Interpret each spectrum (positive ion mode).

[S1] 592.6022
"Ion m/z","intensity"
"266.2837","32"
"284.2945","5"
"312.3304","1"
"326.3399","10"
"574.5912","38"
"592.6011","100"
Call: Ion formula C39H78NO2+; adduct and structure open. Class: Sphingolipids. Observed at 493 s.

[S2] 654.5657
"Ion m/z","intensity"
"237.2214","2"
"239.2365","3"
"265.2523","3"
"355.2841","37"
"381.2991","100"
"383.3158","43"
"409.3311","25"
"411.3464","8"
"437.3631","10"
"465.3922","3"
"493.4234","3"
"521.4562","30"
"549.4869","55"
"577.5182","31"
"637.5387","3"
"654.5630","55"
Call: Main product ions: 577.5182 C37H69O4+, 549.4869 C35H65O4+, 521.4562 C33H61O4+, 383.3158 C23H43O4+, 381.2991 C23H41O4+, 355.2841 C21H39O4+. triacylglycerol; TG 36:1; C39H72O6; [M+NH4]+. Observed at 493 s.

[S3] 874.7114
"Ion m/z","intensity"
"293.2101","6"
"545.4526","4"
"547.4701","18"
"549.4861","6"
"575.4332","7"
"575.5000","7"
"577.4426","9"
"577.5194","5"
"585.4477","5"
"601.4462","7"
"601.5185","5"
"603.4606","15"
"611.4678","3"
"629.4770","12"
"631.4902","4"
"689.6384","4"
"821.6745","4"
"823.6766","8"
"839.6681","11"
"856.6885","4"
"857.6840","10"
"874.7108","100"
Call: Assigned ions: 629.4770 C39H65O6+, 603.4606 C37H63O6+, 547.4701 C35H63O4+. Ion formula C53H96NO8+; adduct and structure open. Class: Glycerolipids. Observed at 494 s.

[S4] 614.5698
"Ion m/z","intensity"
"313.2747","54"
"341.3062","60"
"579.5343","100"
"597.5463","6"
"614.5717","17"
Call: DG 16:0_18:0, C37H72O5, [M+NH4]+; diacylglycerol by its class-specific fragments. Observed at 496 s.

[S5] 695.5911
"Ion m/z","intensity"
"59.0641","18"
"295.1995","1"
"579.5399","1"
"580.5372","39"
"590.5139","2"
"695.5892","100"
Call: Ion formula C41H79N2O6+; adduct and structure open. Another ion of the same compound would help confirm this. Observed at 496 s.

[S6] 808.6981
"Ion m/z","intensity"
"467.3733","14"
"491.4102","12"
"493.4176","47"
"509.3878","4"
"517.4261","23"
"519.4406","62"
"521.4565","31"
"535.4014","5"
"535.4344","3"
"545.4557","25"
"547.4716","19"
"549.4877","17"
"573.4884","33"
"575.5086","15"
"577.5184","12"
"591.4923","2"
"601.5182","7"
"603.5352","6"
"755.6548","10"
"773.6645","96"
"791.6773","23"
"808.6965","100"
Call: Fragments: 773.6645 C49H89O6+, 519.4406 C33H59O4+. Ion formula C49H94NO7+; adduct and structure open. Class: Glycerolipids. Observed at 497 s.

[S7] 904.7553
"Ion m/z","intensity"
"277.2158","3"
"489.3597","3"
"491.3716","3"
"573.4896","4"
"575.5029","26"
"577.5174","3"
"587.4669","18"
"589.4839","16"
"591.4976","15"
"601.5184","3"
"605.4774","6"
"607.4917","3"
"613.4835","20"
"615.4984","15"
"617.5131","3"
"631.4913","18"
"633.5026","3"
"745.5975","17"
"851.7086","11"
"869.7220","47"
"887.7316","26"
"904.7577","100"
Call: Fragment formulas: 887.7316 C55H99O8+, 869.7220 C55H97O7+, 575.5029 C37H67O4+. Ion C55H102NO8+, likely [M+NH4]+ of C55H98O8; structure open. Observed at 497 s.

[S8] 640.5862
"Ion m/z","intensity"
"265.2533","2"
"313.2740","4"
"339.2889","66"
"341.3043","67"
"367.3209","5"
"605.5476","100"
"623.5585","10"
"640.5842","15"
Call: Level 3: DG 18:0_18:1 | C39H74O5 | [M+NH4]+. Observed at 498 s.

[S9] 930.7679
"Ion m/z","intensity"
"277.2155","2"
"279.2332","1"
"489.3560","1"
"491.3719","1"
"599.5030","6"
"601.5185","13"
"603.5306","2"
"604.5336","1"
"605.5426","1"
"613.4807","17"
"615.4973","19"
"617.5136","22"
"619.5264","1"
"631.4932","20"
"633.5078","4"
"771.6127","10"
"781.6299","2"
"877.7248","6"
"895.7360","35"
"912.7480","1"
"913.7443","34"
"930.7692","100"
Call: Main product ions: 913.7443 C57H101O8+, 895.7360 C57H99O7+, 631.4932 C39H67O6+, 617.5136 C39H69O5+, 615.4973 C39H67O5+, 613.4807 C39H65O5+. Tentative composition C57H104NO8+. Observed at 500 s.

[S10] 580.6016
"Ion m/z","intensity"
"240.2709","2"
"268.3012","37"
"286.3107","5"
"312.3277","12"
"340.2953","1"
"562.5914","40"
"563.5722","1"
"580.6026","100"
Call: Peaks explained: 562.5914 C38H76NO+, 312.3277 C20H42NO+, 286.3107 C18H40NO+, 268.3012 C18H38N+, 240.2709 C16H34N+. Ion C38H78NO2+, likely [M+H]+ of C38H77NO2; structure open. Observed at 501 s.
Structure candidates for C38H77NO2 [M+H]+, most likely first: N-[(2S,3R)-3-hydroxyoctadecan-2-yl]icosanamide, CCCCCCCCCCCCCCCCCCCC(=O)NC(C)C(O)CCCCCCCCCCCCCCC (29%); N-(1-hydroxyoctadecan-2-yl)icosanamide, CCCCCCCCCCCCCCCCCCCC(=O)NC(CO)CCCCCCCCCCCCCCCC (10%); none of these (61%)

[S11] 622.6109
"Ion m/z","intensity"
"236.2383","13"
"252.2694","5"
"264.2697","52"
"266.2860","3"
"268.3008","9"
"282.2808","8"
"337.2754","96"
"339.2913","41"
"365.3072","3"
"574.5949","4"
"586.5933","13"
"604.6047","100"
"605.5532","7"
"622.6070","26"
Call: [M+H]+ of Cer 18:1;O2/22:0, C40H79NO3 (rule-based lipid annotation). Observed at 501 s.

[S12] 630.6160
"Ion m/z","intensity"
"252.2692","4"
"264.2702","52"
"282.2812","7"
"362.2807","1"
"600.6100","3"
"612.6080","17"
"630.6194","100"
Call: Assigned ions: 612.6080 C42H78NO+, 264.2702 C18H34N+. Ion formula C42H80NO2+; adduct and structure open. Observed at 501 s.

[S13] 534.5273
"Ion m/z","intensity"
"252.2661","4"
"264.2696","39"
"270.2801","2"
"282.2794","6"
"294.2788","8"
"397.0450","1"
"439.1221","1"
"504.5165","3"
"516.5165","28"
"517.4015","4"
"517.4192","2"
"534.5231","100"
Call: Assigned ions: 516.5165 C35H66NO+, 504.5165 C34H66NO+, 294.2788 C19H36NO+, 282.2794 C18H36NO+, 270.2801 C17H36NO+, 264.2696 C18H34N+. Ion formula C35H68NO2+; adduct and structure open. Observed at 503 s.

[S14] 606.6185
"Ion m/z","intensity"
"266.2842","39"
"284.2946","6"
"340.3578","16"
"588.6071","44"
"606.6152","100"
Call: Fragment formulas: 588.6071 C40H78NO+, 266.2842 C18H36N+. Ion formula C40H80NO2+; adduct and structure open. Observed at 503 s.
Structure candidates for C40H79NO2 [M+H]+, most likely first: N-[(E,2S,3R)-3-hydroxyoctadec-4-en-2-yl]docosanamide, CCCCCCCCCCCCCC=CC(O)C(C)NC(=O)CCCCCCCCCCCCCCCCCCCCC (43%); CCCCCCCCCCCCCC=CC(O)CCNC(=O)CCCCCCCCCCCCCCCCCCCCC (in silico) (3%); CCCCCCCCCCCCCC=CCC(CO)NC(=O)CCCCCCCCCCCCCCCCCCCCC (in silico) (3%); none of these (51%)

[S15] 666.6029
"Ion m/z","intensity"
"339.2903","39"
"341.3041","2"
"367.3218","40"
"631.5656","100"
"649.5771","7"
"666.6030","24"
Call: Peaks explained: 631.5656 C41H75O4+, 367.3218 C23H43O3+, 339.2903 C21H39O3+. DG 18:1_20:1, C41H76O5, [M+NH4]+; diacylglycerol by its class-specific fragments. Chain lengths come from the fragments; sn-positions and double-bond positions are open. Observed at 504 s.

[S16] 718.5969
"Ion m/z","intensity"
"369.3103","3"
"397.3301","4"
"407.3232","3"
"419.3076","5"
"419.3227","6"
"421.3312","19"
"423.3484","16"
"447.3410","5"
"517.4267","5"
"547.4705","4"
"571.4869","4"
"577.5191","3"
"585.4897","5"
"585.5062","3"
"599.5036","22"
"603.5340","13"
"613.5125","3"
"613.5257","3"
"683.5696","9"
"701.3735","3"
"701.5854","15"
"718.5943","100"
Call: The ion is best explained as C44H80NO6+. Observed at 504 s.

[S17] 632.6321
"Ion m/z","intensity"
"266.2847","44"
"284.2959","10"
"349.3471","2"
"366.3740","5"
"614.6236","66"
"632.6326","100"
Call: Fragments: 614.6236 C42H80NO+, 284.2959 C18H38NO+, 266.2847 C18H36N+. Ion formula C42H82NO2+; adduct and structure open. Observed at 506 s.

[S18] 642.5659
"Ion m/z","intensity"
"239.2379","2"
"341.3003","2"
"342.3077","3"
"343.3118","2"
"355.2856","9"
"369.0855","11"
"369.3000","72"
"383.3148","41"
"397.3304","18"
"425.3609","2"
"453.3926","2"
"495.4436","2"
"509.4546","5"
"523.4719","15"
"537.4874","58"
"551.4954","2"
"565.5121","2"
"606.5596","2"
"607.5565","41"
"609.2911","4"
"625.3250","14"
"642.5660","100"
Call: Ion formula C38H76NO6+; adduct and structure open. Observed at 506 s.

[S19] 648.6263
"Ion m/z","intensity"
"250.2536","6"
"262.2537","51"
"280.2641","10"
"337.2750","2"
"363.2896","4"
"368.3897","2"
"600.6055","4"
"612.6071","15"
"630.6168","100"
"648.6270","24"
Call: Ion C42H82NO3+, likely [M+H]+ of C42H81NO3; structure open. Class: Sphingolipids. Observed at 508 s.

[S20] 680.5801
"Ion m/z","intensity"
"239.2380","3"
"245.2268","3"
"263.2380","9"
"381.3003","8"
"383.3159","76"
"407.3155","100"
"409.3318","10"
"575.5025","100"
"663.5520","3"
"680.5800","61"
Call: Ion C41H78NO6+, likely [M+NH4]+ of C41H74O6; structure open. Observed at 509 s.

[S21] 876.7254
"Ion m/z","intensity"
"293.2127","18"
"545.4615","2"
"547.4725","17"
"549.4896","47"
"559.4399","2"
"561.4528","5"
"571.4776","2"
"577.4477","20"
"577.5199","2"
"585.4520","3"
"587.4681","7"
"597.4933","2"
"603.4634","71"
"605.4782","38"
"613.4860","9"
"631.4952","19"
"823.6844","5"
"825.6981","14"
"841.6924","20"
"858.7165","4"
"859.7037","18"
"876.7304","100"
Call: Level 3: C53H94O8 | [M+NH4]+ | TG 50:4;O2 or isomer. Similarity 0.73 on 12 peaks. Observed at 510 s.

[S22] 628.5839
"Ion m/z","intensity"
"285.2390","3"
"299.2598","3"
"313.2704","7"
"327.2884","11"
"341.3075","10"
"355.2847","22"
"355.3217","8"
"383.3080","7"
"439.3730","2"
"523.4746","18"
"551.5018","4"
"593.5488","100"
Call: Ion C38H78NO5+, likely [M+NH4]+ of C38H74O5; structure open. Observed at 511 s.

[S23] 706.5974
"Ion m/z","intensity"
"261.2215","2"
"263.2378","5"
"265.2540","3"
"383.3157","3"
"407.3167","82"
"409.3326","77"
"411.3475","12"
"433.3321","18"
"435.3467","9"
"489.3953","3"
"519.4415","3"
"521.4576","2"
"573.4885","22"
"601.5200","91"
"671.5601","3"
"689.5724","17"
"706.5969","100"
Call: Main product ions: 601.5200 C39H69O4+, 409.3326 C25H45O4+, 407.3167 C25H43O4+. triacylglycerol; TG 40:3; C43H76O6; [M+NH4]+. Observed at 511 s.

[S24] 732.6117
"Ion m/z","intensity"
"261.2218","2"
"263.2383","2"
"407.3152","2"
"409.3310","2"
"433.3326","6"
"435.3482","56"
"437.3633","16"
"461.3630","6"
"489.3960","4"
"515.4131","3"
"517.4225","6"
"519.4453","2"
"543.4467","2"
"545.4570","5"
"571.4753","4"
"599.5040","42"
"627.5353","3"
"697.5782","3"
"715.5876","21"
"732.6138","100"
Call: Fragment formulas: 715.5876 C45H79O6+, 599.5040 C39H67O4+, 435.3482 C27H47O4+. Lipid: TG 42:4 (C45H78O6, [M+NH4]+). Sum composition; the individual chains are not resolved. Observed at 511 s.

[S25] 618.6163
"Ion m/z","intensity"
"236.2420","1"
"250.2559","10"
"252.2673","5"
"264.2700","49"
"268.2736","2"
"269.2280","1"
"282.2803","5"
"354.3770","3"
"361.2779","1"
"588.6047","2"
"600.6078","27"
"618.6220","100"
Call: Ion formula C41H80NO2+; adduct and structure open. Class: Sphingolipids. Observed at 516 s.

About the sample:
Species: Homo sapiens
Time: 7 days
Dose: 1 uM
Material: white adipose tissue
Method: positive ion mode
Project: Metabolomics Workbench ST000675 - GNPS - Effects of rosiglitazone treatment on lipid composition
